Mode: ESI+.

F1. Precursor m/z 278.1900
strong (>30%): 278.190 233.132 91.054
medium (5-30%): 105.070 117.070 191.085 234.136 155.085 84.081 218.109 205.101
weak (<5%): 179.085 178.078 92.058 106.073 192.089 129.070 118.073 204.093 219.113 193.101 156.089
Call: C20H23N, seen as [M+H]+. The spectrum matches Amitriptyline, CN(C)CCC=C1c2ccccc2CCc2ccccc21 (MSI level 2). Compound class: Dibenzocycloheptenes. RT = 226 s.
Fragment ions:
84.081: C5H10N+
91.054: C7H7+ benzyl/tropylium
105.070: C8H9+
117.070: C9H9+
129.070: C10H9+
155.085: C12H11+
179.085: C14H11+ loss of C6H13N
191.085: C15H11+ loss of C5H13N
193.101: C15H13+ loss of C5H11N
205.101: C16H13+ from *C=C1c2ccccc2CCc2ccccc21
218.109: C17H14+•
233.132: C18H17+ loss of C2H7N
278.190: C20H24N+ (precursor)

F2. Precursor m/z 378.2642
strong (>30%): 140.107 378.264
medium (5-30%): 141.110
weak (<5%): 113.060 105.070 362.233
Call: Ion formula C22H36NO4+; adduct and structure open. Estimated probability 0.99. RT = 226 s.
Fragment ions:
140.107: C8H14NO+
378.264: C22H36NO4+ (precursor)

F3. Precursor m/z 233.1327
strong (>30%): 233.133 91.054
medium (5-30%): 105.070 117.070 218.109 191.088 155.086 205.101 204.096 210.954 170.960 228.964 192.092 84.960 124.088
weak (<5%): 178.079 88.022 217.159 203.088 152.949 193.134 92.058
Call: Ion formula C18H17+; adduct and structure open. Estimated probability 1.00. RT = 227 s.
Fragment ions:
91.054: C7H7+
105.070: C8H9+
117.070: C9H9+
155.086: C12H11+ loss of C6H6
205.101: C16H13+ loss of C2H4
218.109: C17H14+•
233.133: C18H17+ (precursor)

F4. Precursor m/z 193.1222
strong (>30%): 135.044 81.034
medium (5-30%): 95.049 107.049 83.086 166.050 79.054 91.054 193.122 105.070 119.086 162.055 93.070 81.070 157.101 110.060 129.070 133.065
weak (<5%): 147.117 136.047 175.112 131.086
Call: Ion formula C12H17O2+; adduct and structure open. Possibly formed in the source. Estimated probability 0.98. RT = 228 s.
Fragment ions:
79.054: C6H7+
81.034: C5H5O+
81.070: C6H9+
83.086: C6H11+
91.054: C7H7+
93.070: C7H9+
95.049: C6H7O+ loss of C6H10O
105.070: C8H9+ loss of C4H8O2
107.049: C7H7O+ loss of C5H10O
119.086: C9H11+ loss of C3H6O2
129.070: C10H9+ loss of C2H8O2
131.086: C10H11+ loss of C2H6O2
133.065: C9H9O+ loss of C3H8O
135.044: C8H7O2+ loss of C4H10
147.117: C11H15+ loss of CH2O2
157.101: C12H13+ loss of 2 H2O
175.112: C12H15O+ loss of H2O
193.122: C12H17O2+ (precursor)

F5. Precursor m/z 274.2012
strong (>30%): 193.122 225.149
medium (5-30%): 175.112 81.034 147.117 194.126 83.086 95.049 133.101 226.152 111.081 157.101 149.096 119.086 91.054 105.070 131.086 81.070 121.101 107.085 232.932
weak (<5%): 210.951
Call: Ion C14H28NO4+, likely [M+NH4]+ of C14H24O4; structure open. Estimated probability 0.98. RT = 228 s.
Chance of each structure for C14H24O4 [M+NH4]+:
methyl 7-(2-methoxy-5-oxocyclopentyl)heptanoate, COC(=O)CCCCCCC1C(=O)CCC1OC 0.21
dimethyl (E)-dodec-2-enedioate, COC(=O)C=CCCCCCCCCC(=O)OC 0.09
something else 0.70
Fragment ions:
81.034: C5H5O+
81.070: C6H9+
83.086: C6H11+
91.054: C7H7+
95.049: C6H7O+
105.070: C8H9+
107.085: C8H11+
111.081: C7H11O+
119.086: C9H11+
121.101: C9H13+
131.086: C10H11+
133.101: C10H13+
147.117: C11H15+
149.096: C10H13O+
157.101: C12H13+
175.112: C12H15O+ loss of C2H13NO3
193.122: C12H17O2+ loss of C2H11NO2
225.149: C13H21O3+ loss of CH7NO

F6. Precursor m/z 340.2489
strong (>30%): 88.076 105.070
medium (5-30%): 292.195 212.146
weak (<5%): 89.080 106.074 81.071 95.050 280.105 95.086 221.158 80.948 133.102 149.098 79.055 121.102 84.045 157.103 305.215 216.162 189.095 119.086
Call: Ion formula C19H34NO4+; adduct and structure open. Estimated probability 0.99. RT = 229 s.
Fragment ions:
88.076: C4H10NO+
105.070: C8H9+

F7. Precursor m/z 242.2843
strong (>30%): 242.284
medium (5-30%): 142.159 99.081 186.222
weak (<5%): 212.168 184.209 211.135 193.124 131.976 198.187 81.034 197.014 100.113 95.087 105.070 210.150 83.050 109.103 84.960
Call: Ion formula C16H36N+; adduct and structure open. Class: Organonitrogen compounds. Estimated probability 1.00. RT = 236 s.
Fragment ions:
100.113: C6H14N+
142.159: C9H20N+
186.222: C12H28N+ loss of C4H8
242.284: C16H36N+ (precursor)

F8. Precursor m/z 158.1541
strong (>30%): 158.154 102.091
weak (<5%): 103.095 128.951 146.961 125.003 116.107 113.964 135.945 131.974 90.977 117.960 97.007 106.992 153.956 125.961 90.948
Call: Ion C9H20NO+, likely [M+H]+ of C9H19NO; structure open. Estimated probability 0.97. RT = 239 s.
Fragment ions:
102.091: C5H12NO+ loss of C4H8
158.154: C9H20NO+ (precursor)

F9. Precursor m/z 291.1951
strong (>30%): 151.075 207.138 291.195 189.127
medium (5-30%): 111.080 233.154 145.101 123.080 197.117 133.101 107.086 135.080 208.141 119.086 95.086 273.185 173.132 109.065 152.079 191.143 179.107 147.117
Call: Ion formula C18H27O3+; adduct and structure open. Estimated probability 0.99. RT = 240 s.
Fragment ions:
95.086: C7H11+
107.086: C8H11+
109.065: C7H9O+
111.080: C7H11O+
119.086: C9H11+
123.080: C8H11O+
133.101: C10H13+
135.080: C9H11O+
145.101: C11H13+
147.117: C11H15+
151.075: C9H11O2+
173.132: C13H17+
179.107: C11H15O2+
189.127: C13H17O+
191.143: C13H19O+
197.117: C11H17O3+ loss of C7H10
207.138: C13H19O2+ loss of C5H8O
233.154: C15H21O2+ loss of C3H6O
273.185: C18H25O2+ loss of H2O
291.195: C18H27O3+ (precursor)

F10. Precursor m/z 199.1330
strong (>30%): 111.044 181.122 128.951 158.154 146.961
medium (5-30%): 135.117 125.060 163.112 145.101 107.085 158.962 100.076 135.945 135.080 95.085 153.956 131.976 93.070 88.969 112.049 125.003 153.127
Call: Ion C11H19O3+, likely [M+H]+ of C11H18O3; structure open. Estimated probability 0.98. RT = 241 s.
Fragment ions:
93.070: C7H9+
95.085: C7H11+
107.085: C8H11+ loss of C3H8O3
111.044: C6H7O2+ loss of C5H12O
125.060: C7H9O2+ loss of C4H10O
135.080: C9H11O+ loss of C2H8O2
135.117: C10H15+ loss of CH2O2 + H2O
145.101: C11H13+ loss of 3 H2O
153.127: C10H17O+ loss of CH2O2
163.112: C11H15O+ loss of 2 H2O
181.122: C11H17O2+ loss of H2O

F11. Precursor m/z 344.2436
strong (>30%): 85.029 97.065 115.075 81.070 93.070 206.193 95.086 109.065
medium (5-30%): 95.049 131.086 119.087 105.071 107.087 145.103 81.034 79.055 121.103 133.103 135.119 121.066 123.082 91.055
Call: Ion C18H34NO5+, likely [M+NH4]+ of C18H30O5; structure open. Estimated probability 0.96. RT = 242 s.
Fragment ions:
79.055: C6H7+
81.034: C5H5O+
81.070: C6H9+
85.029: C4H5O2+
91.055: C7H7+
93.070: C7H9+
95.049: C6H7O+
95.086: C7H11+
97.065: C6H9O+
109.065: C7H9O+
115.075: C6H11O2+
131.086: C10H11+

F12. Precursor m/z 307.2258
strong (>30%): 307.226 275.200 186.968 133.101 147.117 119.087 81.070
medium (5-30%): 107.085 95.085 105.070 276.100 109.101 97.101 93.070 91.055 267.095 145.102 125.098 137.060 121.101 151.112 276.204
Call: Ion formula C19H31O3+; adduct and structure open. Estimated probability 1.00. RT = 244 s.
Chance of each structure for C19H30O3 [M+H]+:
CCC=CCC1=C(CCCCCCCC(=O)OC)CCC1=O (in silico) 0.07
CCCC=CC1=C(CCCCCCCC(=O)OC)C(=O)CC1 0.04
something else 0.89
Fragment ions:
81.070: C6H9+
91.055: C7H7+
93.070: C7H9+
95.085: C7H11+
97.101: C7H13+
105.070: C8H9+
107.085: C8H11+
109.101: C8H13+
121.101: C9H13+
133.101: C10H13+
137.060: C8H9O2+
145.102: C11H13+
147.117: C11H15+
151.112: C10H15O+
275.200: C18H27O2+ loss of CH4O
307.226: C19H31O3+ (precursor)

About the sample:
Sample origin: Zea mays with Bacillus subtilis
Instrument: Q-Exactive
Preparation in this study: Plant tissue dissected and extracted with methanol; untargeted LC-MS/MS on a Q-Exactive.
Treatment: Bacillus subtilis inoculation
Extract: methanol
Material: corn plant tissue
Dataset: Corn-Bacillus Interaction V
Keywords: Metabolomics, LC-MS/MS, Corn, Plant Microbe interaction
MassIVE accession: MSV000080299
